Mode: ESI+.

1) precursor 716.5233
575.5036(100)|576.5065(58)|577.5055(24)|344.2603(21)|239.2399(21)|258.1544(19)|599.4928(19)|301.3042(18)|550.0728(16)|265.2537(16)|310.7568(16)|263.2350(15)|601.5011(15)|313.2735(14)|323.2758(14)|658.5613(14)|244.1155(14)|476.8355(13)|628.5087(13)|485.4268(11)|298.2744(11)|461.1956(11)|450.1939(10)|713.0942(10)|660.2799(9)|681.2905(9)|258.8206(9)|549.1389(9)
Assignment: Fragments are those of a phosphatidylethanolamine. Mass fits PE 34:2, C39H74NO8P, as [M+H]+. tR 8.3 min.
Peak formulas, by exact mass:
  m/z 298.2744 C18H36NO2+
  m/z 313.2735 C19H37O3+
  m/z 575.5036 C37H67O4+
  m/z 599.4928 C38H65NO4+•
  m/z 628.5087 C36H71NO5P+ (C3H4O3 lost)

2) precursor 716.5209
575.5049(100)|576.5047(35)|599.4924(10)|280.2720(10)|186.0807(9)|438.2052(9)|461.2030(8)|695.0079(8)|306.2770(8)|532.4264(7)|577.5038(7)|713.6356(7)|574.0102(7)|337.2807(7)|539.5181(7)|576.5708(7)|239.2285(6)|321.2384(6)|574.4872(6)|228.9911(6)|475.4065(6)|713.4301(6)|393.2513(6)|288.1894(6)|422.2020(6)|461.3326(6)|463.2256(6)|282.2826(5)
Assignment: [M+H]+ of PE 34:2, C39H74NO8P (rule-based lipid annotation). tR 8.4 min.
Peak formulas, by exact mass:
  m/z 539.5181 C38H67O+
  m/z 575.5049 C37H67O4+
  m/z 576.5708 C38H74NO2+
  m/z 599.4924 C38H65NO4+•

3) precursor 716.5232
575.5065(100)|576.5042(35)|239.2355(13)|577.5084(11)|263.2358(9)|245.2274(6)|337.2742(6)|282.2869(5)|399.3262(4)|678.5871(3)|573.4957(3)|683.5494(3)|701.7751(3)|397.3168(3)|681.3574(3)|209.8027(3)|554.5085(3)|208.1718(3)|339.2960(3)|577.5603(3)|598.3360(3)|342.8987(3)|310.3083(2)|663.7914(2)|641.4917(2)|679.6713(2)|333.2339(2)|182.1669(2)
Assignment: Fragments are those of a phosphatidylethanolamine. Mass fits PE 34:2, C39H74NO8P, as [M+H]+. tR 8.5 min.
Peak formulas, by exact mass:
  m/z 239.2355 C16H31O+
  m/z 263.2358 C18H31O+
  m/z 337.2742 C21H37O3+

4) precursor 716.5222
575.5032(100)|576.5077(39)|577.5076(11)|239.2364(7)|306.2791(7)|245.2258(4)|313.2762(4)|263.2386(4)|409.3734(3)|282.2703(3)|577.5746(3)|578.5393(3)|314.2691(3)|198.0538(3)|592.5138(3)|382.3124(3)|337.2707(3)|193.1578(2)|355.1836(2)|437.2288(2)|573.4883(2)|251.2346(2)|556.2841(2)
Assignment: phosphatidylethanolamine; PE 34:2; C39H74NO8P; [M+H]+. tR 8.5 min.
Peak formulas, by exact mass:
  m/z 239.2364 C16H31O+
  m/z 245.2258 C18H29+
  m/z 306.2791 C20H36NO+
  m/z 575.5032 C37H67O4+

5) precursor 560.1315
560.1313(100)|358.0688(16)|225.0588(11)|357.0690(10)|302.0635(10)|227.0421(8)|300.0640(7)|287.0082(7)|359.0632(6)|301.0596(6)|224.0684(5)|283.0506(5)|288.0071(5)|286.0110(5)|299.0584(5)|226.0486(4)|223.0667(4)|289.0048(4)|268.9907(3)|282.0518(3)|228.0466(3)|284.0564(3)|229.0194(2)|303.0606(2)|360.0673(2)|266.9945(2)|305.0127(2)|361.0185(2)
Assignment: Not annotated. tR 8.5 min.

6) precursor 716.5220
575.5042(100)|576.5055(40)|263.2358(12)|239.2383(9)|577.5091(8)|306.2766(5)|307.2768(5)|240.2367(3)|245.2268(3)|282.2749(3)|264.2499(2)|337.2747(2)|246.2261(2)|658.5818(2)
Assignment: phosphatidylethanolamine; PE 34:2; C39H74NO8P; [M+H]+. tR 8.6 min.
Peak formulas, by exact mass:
  m/z 263.2358 C18H31O+
  m/z 575.5042 C37H67O4+

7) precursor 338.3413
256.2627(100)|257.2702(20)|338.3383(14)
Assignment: The ion is C22H44NO+. tR 9.1 min.
Peak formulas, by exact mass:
  m/z 256.2627 C16H34NO+ (C6H10 lost)
  m/z 338.3383 C22H44NO+ (precursor)
Possible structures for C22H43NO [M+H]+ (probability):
  N-cyclohexylhexadecanamide, CCCCCCCCCCCCCCCC(=O)NC1CCCCC1, p=22%
  none of these, p=78%

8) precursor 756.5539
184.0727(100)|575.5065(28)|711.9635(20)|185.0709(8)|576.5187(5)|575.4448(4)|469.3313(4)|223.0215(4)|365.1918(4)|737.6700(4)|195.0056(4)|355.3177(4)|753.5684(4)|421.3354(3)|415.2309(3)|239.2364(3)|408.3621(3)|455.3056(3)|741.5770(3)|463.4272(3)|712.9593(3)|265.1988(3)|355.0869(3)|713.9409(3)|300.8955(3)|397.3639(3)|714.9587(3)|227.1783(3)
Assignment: Lipid: PC 34:3 (C42H78NO8P, [M+H]+). tR 9.2 min.
Peak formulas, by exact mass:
  m/z 184.0727 C5H15NO4P+
  m/z 575.5065 C40H65NO+•

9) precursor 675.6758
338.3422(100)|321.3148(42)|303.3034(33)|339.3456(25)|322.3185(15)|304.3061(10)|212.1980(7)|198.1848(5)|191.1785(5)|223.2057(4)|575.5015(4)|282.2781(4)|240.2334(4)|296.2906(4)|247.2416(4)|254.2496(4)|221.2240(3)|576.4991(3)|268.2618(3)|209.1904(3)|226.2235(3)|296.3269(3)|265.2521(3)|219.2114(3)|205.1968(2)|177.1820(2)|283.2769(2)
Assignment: The ion is C44H87N2O2+. Class: Fatty Acyls. tR 9.2 min.
Peak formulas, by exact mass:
  m/z 191.1785 C14H23+
  m/z 198.1848 C12H24NO+
  m/z 223.2057 C15H27O+
  m/z 282.2781 C18H36NO+
  m/z 303.3034 C22H39+
  m/z 321.3148 C22H41O+
  m/z 338.3422 C22H44NO+

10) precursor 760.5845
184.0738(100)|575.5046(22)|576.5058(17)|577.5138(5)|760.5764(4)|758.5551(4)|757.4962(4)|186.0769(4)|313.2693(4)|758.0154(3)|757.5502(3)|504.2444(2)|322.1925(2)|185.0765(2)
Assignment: phosphatidylcholine; PC 34:1; C42H82NO8P; [M+H]+. tR 9.4 min.
Peak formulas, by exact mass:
  m/z 184.0738 C5H15NO4P+
  m/z 575.5046 C37H67O4+
  m/z 760.5764 C42H83NO8P+ (precursor)

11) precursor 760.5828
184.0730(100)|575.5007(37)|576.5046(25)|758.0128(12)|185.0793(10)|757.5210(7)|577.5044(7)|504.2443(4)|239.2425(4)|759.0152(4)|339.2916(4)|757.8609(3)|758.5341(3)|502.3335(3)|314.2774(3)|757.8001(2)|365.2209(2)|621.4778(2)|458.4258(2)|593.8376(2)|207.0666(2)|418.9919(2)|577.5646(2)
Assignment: Fragments are those of a phosphatidylcholine. Mass fits PC 34:1, C42H82NO8P, as [M+H]+. tR 9.4 min.
Peak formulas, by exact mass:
  m/z 184.0730 C5H15NO4P+
  m/z 575.5007 C37H67O4+

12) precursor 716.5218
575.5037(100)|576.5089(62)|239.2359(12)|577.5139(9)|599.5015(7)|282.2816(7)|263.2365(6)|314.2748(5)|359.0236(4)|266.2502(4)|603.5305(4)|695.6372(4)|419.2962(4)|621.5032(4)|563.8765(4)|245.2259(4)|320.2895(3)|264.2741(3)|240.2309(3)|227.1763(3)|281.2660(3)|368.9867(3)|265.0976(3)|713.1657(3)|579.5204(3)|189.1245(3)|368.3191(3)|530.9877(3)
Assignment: Lipid: PE 34:2 (C39H74NO8P, [M+H]+). tR 9.6 min.
Peak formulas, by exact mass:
  m/z 239.2359 C16H31O+
  m/z 263.2365 C18H31O+
  m/z 575.5037 C37H67O4+
  m/z 576.5089 C33H71NO4P+

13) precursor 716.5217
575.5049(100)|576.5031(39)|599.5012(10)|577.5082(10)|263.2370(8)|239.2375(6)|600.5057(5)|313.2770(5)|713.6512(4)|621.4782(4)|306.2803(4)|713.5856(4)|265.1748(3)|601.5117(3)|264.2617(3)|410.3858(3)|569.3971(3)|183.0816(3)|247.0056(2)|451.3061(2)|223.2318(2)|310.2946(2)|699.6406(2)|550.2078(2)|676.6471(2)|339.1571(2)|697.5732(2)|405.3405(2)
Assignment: phosphatidylethanolamine; PE 34:2; C39H74NO8P; [M+H]+. tR 9.6 min.
Peak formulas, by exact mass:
  m/z 239.2375 C16H31O+
  m/z 263.2370 C18H31O+
  m/z 575.5049 C37H67O4+

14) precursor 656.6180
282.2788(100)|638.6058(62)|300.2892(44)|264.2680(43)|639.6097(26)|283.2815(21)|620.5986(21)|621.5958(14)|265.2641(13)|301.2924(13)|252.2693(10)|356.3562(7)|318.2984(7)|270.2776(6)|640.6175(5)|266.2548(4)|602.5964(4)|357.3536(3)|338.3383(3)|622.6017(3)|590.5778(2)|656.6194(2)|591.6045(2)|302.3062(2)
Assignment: C40H82NO5+; most likely C40H81NO5 as [M+H]+. No structure assigned. Class: Sphingolipids. tR 9.7 min.
Peak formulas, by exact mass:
  m/z 252.2693 C17H34N+
  m/z 264.2680 C18H34N+
  m/z 270.2776 C17H36NO+
  m/z 282.2788 C18H36NO+
  m/z 300.2892 C18H38NO2+
  m/z 318.2984 C18H40NO3+
  m/z 620.5986 C40H78NO3+ (2 H2O lost)
  m/z 638.6058 C40H80NO4+ (H2O lost)
  m/z 656.6194 C40H82NO5+ (precursor)

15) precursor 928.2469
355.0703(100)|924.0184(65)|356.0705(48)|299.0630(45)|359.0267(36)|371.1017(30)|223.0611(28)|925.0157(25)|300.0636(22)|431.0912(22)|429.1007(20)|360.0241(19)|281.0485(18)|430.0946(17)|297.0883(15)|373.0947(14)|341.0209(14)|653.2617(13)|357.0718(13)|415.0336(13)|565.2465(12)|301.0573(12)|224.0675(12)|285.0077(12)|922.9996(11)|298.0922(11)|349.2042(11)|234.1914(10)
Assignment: Unassigned. tR 10.0 min.

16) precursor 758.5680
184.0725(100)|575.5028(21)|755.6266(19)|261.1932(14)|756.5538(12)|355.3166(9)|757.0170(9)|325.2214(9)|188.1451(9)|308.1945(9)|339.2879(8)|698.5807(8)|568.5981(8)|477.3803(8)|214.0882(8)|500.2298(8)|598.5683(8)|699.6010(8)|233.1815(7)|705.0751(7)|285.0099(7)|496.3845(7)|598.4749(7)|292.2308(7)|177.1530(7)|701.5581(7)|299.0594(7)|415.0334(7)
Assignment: Level 3: PC 34:2 | C42H80NO8P | [M+H]+. tR 10.2 min.
Peak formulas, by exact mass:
  m/z 184.0725 C5H15NO4P+
  m/z 339.2879 C21H39O3+
  m/z 575.5028 C37H67O4+

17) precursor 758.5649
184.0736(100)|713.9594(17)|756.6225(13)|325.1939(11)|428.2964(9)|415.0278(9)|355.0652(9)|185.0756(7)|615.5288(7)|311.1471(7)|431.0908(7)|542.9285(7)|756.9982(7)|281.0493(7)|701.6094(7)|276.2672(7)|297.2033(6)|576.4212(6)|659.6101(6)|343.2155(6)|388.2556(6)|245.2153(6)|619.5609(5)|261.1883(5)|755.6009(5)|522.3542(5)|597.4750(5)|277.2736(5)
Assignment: phosphatidylcholine; PC 34:2; C42H80NO8P; [M+H]+. tR 10.2 min.
Peak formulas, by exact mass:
  m/z 184.0736 C5H15NO4P+
  m/z 276.2672 C19H34N+
  m/z 522.3542 C26H53NO7P+

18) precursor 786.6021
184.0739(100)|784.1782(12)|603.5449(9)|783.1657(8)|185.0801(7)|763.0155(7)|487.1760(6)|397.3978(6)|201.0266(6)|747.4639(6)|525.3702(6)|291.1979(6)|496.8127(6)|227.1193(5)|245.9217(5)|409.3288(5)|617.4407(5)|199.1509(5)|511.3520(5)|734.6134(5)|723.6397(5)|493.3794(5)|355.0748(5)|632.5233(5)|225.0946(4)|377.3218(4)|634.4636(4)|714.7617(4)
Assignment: [M+H]+ of PC 36:2, C44H84NO8P (rule-based lipid annotation). Sum composition; the individual chains are not resolved. tR 10.2 min.
Peak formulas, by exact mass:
  m/z 184.0739 C5H15NO4P+
  m/z 493.3794 C30H54O3P+
  m/z 511.3520 C29H52O5P+
  m/z 525.3702 C30H54O5P+
  m/z 603.5449 C36H76O4P+
  m/z 632.5233 C39H70NO5+

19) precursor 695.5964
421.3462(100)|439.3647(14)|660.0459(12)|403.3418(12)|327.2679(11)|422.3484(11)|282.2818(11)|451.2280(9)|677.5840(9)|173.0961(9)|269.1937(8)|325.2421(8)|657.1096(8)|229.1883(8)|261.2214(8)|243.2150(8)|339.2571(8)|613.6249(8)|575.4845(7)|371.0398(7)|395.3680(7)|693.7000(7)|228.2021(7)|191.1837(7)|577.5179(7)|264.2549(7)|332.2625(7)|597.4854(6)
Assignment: The ion is C46H79O4+. tR 10.5 min.
Peak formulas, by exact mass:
  m/z 173.0961 C12H13O+
  m/z 261.2214 C18H29O+
  m/z 327.2679 C23H35O+
  m/z 395.3680 C29H47+
  m/z 421.3462 C30H45O+
  m/z 577.5179 C37H69O4+
  m/z 597.4854 C39H65O4+ (C7H14 lost)
  m/z 677.5840 C46H77O3+ (H2O lost)

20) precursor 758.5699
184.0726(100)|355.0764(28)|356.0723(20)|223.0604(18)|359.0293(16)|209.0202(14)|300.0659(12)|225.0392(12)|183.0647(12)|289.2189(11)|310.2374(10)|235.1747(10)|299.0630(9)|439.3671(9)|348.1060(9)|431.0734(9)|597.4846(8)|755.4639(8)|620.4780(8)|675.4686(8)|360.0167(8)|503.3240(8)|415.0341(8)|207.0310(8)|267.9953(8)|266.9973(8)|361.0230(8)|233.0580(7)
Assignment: [M+H]+ of PC 34:2, C42H80NO8P (rule-based lipid annotation). tR 10.8 min.
Peak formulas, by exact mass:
  m/z 183.0647 C9H11O4+
  m/z 184.0726 C5H15NO4P+
  m/z 209.0202 C6H10O6P+
  m/z 223.0604 C11H11O5+
  m/z 233.0580 C9H14O5P+
  m/z 310.2374 C18H32NO3+

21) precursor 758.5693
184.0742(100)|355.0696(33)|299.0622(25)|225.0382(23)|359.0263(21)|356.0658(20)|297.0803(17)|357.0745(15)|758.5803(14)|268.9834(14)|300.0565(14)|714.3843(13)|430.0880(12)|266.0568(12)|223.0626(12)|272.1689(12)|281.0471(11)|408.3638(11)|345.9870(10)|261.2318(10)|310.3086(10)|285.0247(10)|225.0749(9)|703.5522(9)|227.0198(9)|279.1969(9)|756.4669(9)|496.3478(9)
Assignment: PC 34:2, C42H80NO8P, [M+H]+; phosphatidylcholine by its class-specific fragments. tR 10.9 min.
Peak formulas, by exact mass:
  m/z 223.0626 C14H9NO2+•
  m/z 225.0749 C11H13O5+
  m/z 266.0568 C12H13NO4P+
  m/z 408.3638 C29H46N+

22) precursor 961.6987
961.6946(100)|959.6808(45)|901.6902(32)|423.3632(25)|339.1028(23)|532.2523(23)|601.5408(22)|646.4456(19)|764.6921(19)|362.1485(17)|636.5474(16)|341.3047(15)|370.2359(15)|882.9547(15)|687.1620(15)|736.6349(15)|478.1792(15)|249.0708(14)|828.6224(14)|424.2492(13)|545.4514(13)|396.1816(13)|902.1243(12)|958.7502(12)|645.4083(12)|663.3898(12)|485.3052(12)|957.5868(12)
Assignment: No annotation. tR 10.9 min.

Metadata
MS platform: maXis
Run type: blank
Method: C18 reversed phase, ESI, maXis Q-TOF
Dataset: NSF T septentrionalis Fungus Gardens Extracts 01
Repository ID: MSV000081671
